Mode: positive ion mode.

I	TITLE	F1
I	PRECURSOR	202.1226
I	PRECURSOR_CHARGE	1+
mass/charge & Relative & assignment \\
202.122 & 100 & C13H16NO+ (precursor) \\
174.091 & 16 & C11H12NO+ \\
173.083 & 1 &  \\
Call: Ion formula C13H16NO+; adduct and structure open. Class: Quinolines and derivatives. Retention 337 s.
Candidates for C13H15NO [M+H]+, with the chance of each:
- 6-ethoxy-2,4-dimethylquinoline, CCOc1ccc2nc(C)cc(C)c2c1: 26%
- something else: 74%

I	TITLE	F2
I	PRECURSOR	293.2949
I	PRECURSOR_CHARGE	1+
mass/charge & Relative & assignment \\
72.081 & 100 & C4H10N+ \\
222.222 & 92 & C15H28N+ \\
154.159 & 79 & C10H20N+ \\
138.128 & 54 & C9H16N+ \\
155.154 & 47 & C9H19N2+ \\
69.070 & 41 & C5H9+ \\
223.217 & 41 & C14H27N2+ \\
225.233 & 40 & C14H29N2+ \\
293.295 & 37 & C19H37N2+ (precursor) \\
140.143 & 37 & C9H18N+ \\
Call: Ion formula C19H37N2+; adduct and structure open. Retention 348 s.

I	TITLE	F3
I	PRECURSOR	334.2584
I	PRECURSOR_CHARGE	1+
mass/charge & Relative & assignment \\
334.259 & 100 & C17H36NO5+ (precursor) \\
84.080 & 92 & C5H10N+ \\
100.075 & 28 & C5H10NO+ \\
200.164 & 22 & C11H22NO2+ \\
142.122 & 20 & C8H16NO+ \\
67.054 & 20 & C5H7+ \\
258.206 & 18 & C14H28NO3+ \\
59.049 & 6 & C3H7O+ \\
124.112 & 5 & C8H14N+ \\
316.182 & 4 &  \\
Call: Ion C17H36NO5+, likely [M+H]+ of C17H35NO5; structure open. Retention 377 s.

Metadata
Source given for the study: environmental samples
Acquired on: Q Exactive
Preparation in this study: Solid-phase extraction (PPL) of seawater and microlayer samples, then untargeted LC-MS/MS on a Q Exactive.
Extract: solid-phase extraction (PPL)
Setting: seaspray mesocosm
Material: filter
Data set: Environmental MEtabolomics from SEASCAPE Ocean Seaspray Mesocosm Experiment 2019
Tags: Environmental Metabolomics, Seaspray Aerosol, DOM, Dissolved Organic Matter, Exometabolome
